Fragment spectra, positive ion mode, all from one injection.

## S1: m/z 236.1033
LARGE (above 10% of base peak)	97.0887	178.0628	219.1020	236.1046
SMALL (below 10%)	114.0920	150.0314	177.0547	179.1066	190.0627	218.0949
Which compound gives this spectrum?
Ion C11H14N3O3+; neutral C11H13N3O3, RDBE 7; structure open. Retention time: 205 s.
Annotated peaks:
236.1046: precursor
177.0547: C10H9O3+ (CH5N3 lost)

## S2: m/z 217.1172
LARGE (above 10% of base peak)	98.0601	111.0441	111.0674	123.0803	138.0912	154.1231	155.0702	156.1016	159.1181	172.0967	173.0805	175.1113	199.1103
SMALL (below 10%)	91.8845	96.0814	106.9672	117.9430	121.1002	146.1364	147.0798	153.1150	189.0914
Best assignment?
Ion formula C9H17N2O4+; adduct and structure open. Confidence 0.99. Retention time: 230 s.
Annotated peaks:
173.0805: C8H13O4+ (CH4N2 lost)
172.0967: C8H14NO3+ (CH3NO lost)
156.1016: C8H14NO2+ (CH3NO2 lost)
155.0702: C8H11O3+ (CH6N2O lost)
138.0912: C8H12NO+ (CH5NO3 lost)
123.0803: C8H11O+ (CH6N2O3 lost)
111.0441: C6H7O2+
98.0601: C5H8NO+
96.0814: C6H10N+

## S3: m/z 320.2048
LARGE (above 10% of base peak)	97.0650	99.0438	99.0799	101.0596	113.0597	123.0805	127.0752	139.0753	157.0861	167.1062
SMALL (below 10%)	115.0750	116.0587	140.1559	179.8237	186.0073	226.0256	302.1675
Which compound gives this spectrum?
Ion C15H30NO6+, likely [M+NH4]+ of C15H26O6; structure open. Confidence 0.92. Retention time: 252 s.
Annotated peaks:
167.1062: C10H15O2+
157.0861: C8H13O3+
139.0753: C8H11O2+
127.0752: C7H11O2+
123.0805: C8H11O+
115.0750: C6H11O2+
113.0597: C6H9O2+
101.0596: C5H9O2+
99.0799: C6H11O+
99.0438: C5H7O2+
97.0650: C6H9O+
Chance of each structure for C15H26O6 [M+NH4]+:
CC1(C)OCC(C2OC(C)(C)OC2C2COC(C)(C)O2)O1, p=0.21
not listed, p=0.79

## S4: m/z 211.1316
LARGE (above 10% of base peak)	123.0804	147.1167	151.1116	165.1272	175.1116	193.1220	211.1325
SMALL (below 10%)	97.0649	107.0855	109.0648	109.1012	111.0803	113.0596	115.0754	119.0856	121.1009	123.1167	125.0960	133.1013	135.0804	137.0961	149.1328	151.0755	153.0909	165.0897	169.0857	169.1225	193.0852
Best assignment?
Ion formula C12H19O3+; adduct and structure open. Confidence 0.92. Retention time: 277 s.
Annotated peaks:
211.1325: precursor
193.1220: C12H17O2+ (H2O lost)
175.1116: C12H15O+ (2 H2O lost)
169.1225: C10H17O2+ (C2H2O lost)
165.1272: C11H17O+ (CH2O2 lost)
153.0909: C9H13O2+ (C3H6O lost)
151.1116: C10H15O+ (C2H4O2 lost)
151.0755: C9H11O2+ (C3H8O lost)
147.1167: C11H15+ (CH2O2 + H2O lost)
137.0961: C9H13O+ (C3H6O2 lost)
133.1013: C10H13+ (C2H6O3 lost)
123.1167: C9H15+ (C3H4O3 lost)
123.0804: C8H11O+ (C4H8O2 lost)
119.0856: C9H11+ (C3H8O3 lost)
115.0754: C6H11O2+ (C6H8O lost)
113.0596: C6H9O2+ (C6H10O lost)
111.0803: C7H11O+
109.1012: C8H13+
109.0648: C7H9O+
107.0855: C8H11+
97.0649: C6H9O+

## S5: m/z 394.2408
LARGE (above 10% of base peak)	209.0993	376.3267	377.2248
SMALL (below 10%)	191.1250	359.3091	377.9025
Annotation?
Unassigned. Retention time: 295 s.

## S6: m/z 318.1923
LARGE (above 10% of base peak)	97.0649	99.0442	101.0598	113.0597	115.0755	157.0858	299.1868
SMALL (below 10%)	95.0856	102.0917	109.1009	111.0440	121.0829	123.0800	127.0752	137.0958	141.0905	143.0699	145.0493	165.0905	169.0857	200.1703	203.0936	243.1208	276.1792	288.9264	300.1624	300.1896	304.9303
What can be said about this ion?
Ion C15H28NO6+, likely [M+NH4]+ of C15H24O6; structure open. Confidence 0.92. Retention time: 340 s.
Annotated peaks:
276.1792: C13H26NO5+ (C2H2O lost)
169.0857: C9H13O3+
165.0905: C10H13O2+
157.0858: C8H13O3+
145.0493: C6H9O4+
143.0699: C7H11O3+
141.0905: C8H13O2+
137.0958: C9H13O+
127.0752: C7H11O2+
123.0800: C8H11O+
115.0755: C6H11O2+
113.0597: C6H9O2+
111.0440: C6H7O2+
109.1009: C8H13+
101.0598: C5H9O2+
99.0442: C5H7O2+
97.0649: C6H9O+
95.0856: C7H11+

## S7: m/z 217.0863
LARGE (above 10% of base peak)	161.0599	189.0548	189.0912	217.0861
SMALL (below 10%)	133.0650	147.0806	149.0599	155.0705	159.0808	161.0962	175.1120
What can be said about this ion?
Ion formula C13H13O3+; adduct and structure open. Confidence 1.00. Retention time: 350 s.
Annotated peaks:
217.0861: precursor
189.0912: C12H13O2+ (CO lost)
189.0548: C11H9O3+ (C2H4 lost)
161.0962: C11H13O+ (C2O2 lost)
161.0599: C10H9O2+ (C3H4O lost)
133.0650: C9H9O+ (C4H4O2 lost)

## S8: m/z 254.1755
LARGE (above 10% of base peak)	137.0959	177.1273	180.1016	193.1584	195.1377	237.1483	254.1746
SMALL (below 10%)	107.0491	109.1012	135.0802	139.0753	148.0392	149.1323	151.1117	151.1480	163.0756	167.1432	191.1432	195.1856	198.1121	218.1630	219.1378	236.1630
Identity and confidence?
Ion formula C14H24NO3+; adduct and structure open. Confidence 0.99. Retention time: 381 s.
Annotated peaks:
254.1746: precursor
237.1483: C14H21O3+ (NH3 lost)
236.1630: C14H22NO2+ (H2O lost)
219.1378: C14H19O2+ (H2O + NH3 lost)
195.1377: C12H19O2+ (C2H5NO lost)
193.1584: C13H21O+ (CH3NO2 lost)
180.1016: C10H14NO2+ (C4H10O lost)
177.1273: C12H17O+ (C2H7NO2 lost)
151.1480: C11H19+
149.1323: C11H17+
137.0959: C9H13O+
135.0802: C9H11O+
109.1012: C8H13+
Chance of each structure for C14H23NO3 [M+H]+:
2-(2,4-ditert-butyl-5-oxofuran-2-yl)acetamide, CC(C)(C)C1=CC(CC(N)=O)(C(C)(C)C)OC1=O, p=0.07
CC(C)C1C(=O)NC(=O)CC12CCOC(C)(C)C2, p=0.04
CCCC1C(=O)NC(=O)CC12CCOC(C)(C)C2, p=0.03
not listed, p=0.86

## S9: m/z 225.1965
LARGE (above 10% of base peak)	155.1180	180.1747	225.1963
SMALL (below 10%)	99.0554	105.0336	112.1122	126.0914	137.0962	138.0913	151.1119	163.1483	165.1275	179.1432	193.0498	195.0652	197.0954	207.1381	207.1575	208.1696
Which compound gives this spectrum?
Ion C13H25N2O+, likely [M+H]+ of C13H24N2O; structure open. Confidence 0.81. Retention time: 387 s.
Annotated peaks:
225.1963: precursor
208.1696: C13H22NO+ (NH3 lost)
180.1747: C12H22N+ (CH3NO lost)
155.1180: C8H15N2O+ (C5H10 lost)
126.0914: C7H12NO+ (C6H13N lost)
105.0336: C7H5O+

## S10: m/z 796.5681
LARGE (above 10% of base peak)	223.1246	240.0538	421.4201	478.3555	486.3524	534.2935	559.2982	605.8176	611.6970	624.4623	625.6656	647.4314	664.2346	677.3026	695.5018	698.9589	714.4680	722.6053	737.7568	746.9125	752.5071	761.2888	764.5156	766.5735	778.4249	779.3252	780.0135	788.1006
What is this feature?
Unknown. Retention time: 499 s.

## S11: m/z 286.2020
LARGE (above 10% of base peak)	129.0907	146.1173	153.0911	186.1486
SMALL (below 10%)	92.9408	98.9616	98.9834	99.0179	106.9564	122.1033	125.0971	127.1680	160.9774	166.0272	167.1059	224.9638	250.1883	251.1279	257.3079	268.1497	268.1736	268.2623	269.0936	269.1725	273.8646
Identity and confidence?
Ion formula C15H28NO4+; adduct and structure open. Confidence 0.97. Retention time: 522 s.
Annotated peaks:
186.1486: C10H20NO2+
167.1059: C10H15O2+
153.0911: C9H13O2+
146.1173: C7H16NO2+
129.0907: C7H13O2+
125.0971: C8H13O+

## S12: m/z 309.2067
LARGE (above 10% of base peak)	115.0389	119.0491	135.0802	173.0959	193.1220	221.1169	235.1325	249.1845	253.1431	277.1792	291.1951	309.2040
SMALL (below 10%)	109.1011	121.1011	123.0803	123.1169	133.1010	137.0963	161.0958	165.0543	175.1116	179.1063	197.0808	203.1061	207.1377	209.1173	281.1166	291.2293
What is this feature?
Ion formula C18H29O4+; adduct and structure open. Confidence 0.98. Retention time: 549 s.
Annotated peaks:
309.2040: precursor
291.1951: C18H27O3+ (H2O lost)
277.1792: C17H25O3+ (CH4O lost)
253.1431: C14H21O4+ (C4H8 lost)
249.1845: C16H25O2+ (C2H4O2 lost)
235.1325: C14H19O3+ (C4H10O lost)
221.1169: C13H17O3+ (C5H12O lost)
209.1173: C12H17O3+
207.1377: C13H19O2+
197.0808: C10H13O4+
193.1220: C12H17O2+
179.1063: C11H15O2+
175.1116: C12H15O+
165.0543: C9H9O3+
161.0958: C11H13O+
137.0963: C9H13O+
135.0802: C9H11O+
133.1010: C10H13+
123.1169: C9H15+
123.0803: C8H11O+
121.1011: C9H13+
119.0491: C8H7O+
115.0389: C5H7O3+
109.1011: C8H13+

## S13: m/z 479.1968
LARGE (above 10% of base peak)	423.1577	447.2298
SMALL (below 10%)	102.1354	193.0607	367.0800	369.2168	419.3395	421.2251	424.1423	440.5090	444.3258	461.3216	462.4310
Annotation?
No confident match or formula. Retention time: 564 s.

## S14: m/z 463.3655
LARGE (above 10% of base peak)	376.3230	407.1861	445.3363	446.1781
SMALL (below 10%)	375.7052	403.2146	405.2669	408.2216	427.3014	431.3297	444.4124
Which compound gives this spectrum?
Not annotated. Retention time: 567 s.

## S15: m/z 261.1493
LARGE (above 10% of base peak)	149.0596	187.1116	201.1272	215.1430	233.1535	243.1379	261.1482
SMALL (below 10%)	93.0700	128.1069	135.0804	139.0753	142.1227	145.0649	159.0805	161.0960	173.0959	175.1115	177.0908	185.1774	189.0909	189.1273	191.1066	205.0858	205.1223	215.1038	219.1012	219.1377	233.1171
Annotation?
Level 3: related to the [M+H-H2O]+ ion of parthenolide, C=C1C(=O)OC2C1CCC(C)=CCCC1(C)OC21, with +CH2O (+30.0106 Da). Ion formula C16H21O3+. The formula is firmer than the structure. Retention time: 578 s.
Annotated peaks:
261.1482: precursor
243.1379: C16H19O2+ (H2O lost)
233.1535: C15H21O2+ (CO lost)
233.1171: C14H17O3+ (C2H4 lost)
219.1377: C14H19O2+ (C2H2O lost)
219.1012: C13H15O3+ (C3H6 lost)
215.1430: C15H19O+ (CH2O2 lost)
205.1223: C13H17O2+ (C3H4O lost)
205.0858: C12H13O3+ (C4H8 lost)
201.1272: C14H17O+ (C2H4O2 lost)
191.1066: C12H15O2+ (C4H6O lost)
189.1273: C13H17O+ (C3H4O2 lost)
189.0909: C12H13O2+ (C4H8O lost)
187.1116: C13H15O+ (C3H6O2 lost)
177.0908: C11H13O2+ (C5H8O lost)
175.1115: C12H15O+ (C4H6O2 lost)
173.0959: C12H13O+ (C4H8O2 lost)
161.0960: C11H13O+
159.0805: C11H11O+
149.0596: C9H9O2+
135.0804: C9H11O+
93.0700: C7H9+

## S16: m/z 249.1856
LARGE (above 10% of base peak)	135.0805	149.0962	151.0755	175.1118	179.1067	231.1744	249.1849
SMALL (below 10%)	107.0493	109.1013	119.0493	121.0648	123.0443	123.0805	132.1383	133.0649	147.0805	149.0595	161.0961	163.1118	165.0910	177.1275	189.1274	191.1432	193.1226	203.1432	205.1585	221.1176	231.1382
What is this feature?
Ion C16H25O2+, likely [M+H]+ of C16H24O2; structure open. Confidence 0.96. Retention time: 591 s.
Annotated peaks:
249.1849: precursor
231.1744: C16H23O+ (H2O lost)
203.1432: C14H19O+ (C2H6O lost)
193.1226: C12H17O2+ (C4H8 lost)
189.1274: C13H17O+ (C3H8O lost)
179.1067: C11H15O2+ (C5H10 lost)
177.1275: C12H17O+ (C4H8O lost)
175.1118: C12H15O+ (C4H10O lost)
165.0910: C10H13O2+ (C6H12 lost)
163.1118: C11H15O+ (C5H10O lost)
161.0961: C11H13O+ (C5H12O lost)
151.0755: C9H11O2+ (C7H14 lost)
149.0962: C10H13O+
147.0805: C10H11O+
135.0805: C9H11O+
133.0649: C9H9O+
123.0805: C8H11O+
109.1013: C8H13+
107.0493: C7H7O+

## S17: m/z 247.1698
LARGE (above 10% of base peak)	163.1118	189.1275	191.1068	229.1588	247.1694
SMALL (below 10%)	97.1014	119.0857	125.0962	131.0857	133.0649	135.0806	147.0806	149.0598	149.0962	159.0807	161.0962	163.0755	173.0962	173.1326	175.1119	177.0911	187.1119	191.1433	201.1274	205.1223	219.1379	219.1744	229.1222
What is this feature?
Ion C16H23O2+, likely [M+H]+ of C16H22O2; structure open. Confidence 0.75. Retention time: 617 s.
Annotated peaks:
247.1694: precursor
229.1588: C16H21O+ (H2O lost)
219.1744: C15H23O+ (CO lost)
219.1379: C14H19O2+ (C2H4 lost)
205.1223: C13H17O2+ (C3H6 lost)
201.1274: C14H17O+ (C2H6O lost)
191.1433: C13H19O+ (C3H4O lost)
191.1068: C12H15O2+ (C4H8 lost)
189.1275: C13H17O+ (C3H6O lost)
187.1119: C13H15O+ (C3H8O lost)
177.0911: C11H13O2+ (C5H10 lost)
175.1119: C12H15O+ (C4H8O lost)
173.1326: C13H17+ (C3H6O2 lost)
173.0962: C12H13O+ (C4H10O lost)
163.1118: C11H15O+ (C5H8O lost)
163.0755: C10H11O2+ (C6H12 lost)
161.0962: C11H13O+ (C5H10O lost)
159.0807: C11H11O+ (C5H12O lost)
149.0962: C10H13O+ (C6H10O lost)
149.0598: C9H9O2+ (C7H14 lost)
147.0806: C10H11O+
135.0806: C9H11O+
133.0649: C9H9O+
125.0962: C8H13O+

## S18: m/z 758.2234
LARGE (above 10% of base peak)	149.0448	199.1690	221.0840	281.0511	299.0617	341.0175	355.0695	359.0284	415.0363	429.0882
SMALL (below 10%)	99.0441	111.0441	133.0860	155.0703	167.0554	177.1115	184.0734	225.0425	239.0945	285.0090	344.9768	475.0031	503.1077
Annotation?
Unassigned. Retention time: 634 s.

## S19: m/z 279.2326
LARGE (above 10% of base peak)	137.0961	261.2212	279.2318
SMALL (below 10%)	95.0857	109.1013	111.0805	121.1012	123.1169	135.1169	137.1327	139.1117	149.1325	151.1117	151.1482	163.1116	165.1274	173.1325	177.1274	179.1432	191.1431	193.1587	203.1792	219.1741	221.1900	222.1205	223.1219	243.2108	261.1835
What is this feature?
Ion formula C18H31O2+; adduct and structure open. Confidence 1.00. Retention time: 651 s.
Annotated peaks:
279.2318: precursor
261.2212: C18H29O+ (H2O lost)
243.2108: C18H27+ (2 H2O lost)
221.1900: C15H25O+ (C3H6O lost)
219.1741: C15H23O+ (C3H8O lost)
203.1792: C15H23+ (C3H8O2 lost)
193.1587: C13H21O+ (C5H10O lost)
191.1431: C13H19O+ (C5H12O lost)
179.1432: C12H19O+
177.1274: C12H17O+
165.1274: C11H17O+
163.1116: C11H15O+
151.1482: C11H19+
151.1117: C10H15O+
149.1325: C11H17+
139.1117: C9H15O+
137.1327: C10H17+
137.0961: C9H13O+
135.1169: C10H15+
123.1169: C9H15+
121.1012: C9H13+
111.0805: C7H11O+
109.1013: C8H13+
95.0857: C7H11+

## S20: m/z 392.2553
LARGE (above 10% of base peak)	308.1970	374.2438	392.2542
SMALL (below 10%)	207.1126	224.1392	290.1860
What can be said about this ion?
Ion formula C21H34N3O4+; adduct and structure open. Confidence 1.00. Retention time: 655 s.
Annotated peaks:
392.2542: precursor
374.2438: C21H32N3O3+ (H2O lost)
308.1970: C16H26N3O3+ (C5H8O lost)
207.1126: C11H15N2O2+

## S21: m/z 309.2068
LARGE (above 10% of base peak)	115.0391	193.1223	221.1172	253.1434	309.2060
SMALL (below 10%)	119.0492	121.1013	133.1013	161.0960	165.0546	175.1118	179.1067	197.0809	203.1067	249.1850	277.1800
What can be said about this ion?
Ion formula C18H29O4+; adduct and structure open. Confidence 0.99. Retention time: 663 s.
Annotated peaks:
309.2060: precursor
277.1800: C17H25O3+ (CH4O lost)
253.1434: C14H21O4+ (C4H8 lost)
221.1172: C13H17O3+ (C5H12O lost)
197.0809: C10H13O4+
193.1223: C12H17O2+
175.1118: C12H15O+
165.0546: C9H9O3+
133.1013: C10H13+
115.0391: C5H7O3+

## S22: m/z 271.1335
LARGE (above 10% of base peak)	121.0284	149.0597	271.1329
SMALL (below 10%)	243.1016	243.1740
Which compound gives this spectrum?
Ion C17H19O3+, likely [M+H]+ of C17H18O3; structure open. Confidence 0.99. Retention time: 668 s.
Annotated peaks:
271.1329: precursor
243.1016: C15H15O3+ (C2H4 lost)
149.0597: C9H9O2+
121.0284: C7H5O2+
Chance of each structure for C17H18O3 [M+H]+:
bis(4-ethoxyphenyl)methanone, CCOc1ccc(C(=O)c2ccc(OCC)cc2)cc1, p=0.59
bis(3-ethyl-4-hydroxyphenyl)methanone, CCc1cc(C(=O)c2ccc(O)c(CC)c2)ccc1O, p=0.03
not listed, p=0.38

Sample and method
Sample origin: Homo sapiens
Acquired on: LTQ Orbitrap Velos
Material: primary lung fibroblasts
Method: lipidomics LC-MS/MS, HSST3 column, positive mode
Treatment: icMERS-CoV infection
Time: 48 h
Title: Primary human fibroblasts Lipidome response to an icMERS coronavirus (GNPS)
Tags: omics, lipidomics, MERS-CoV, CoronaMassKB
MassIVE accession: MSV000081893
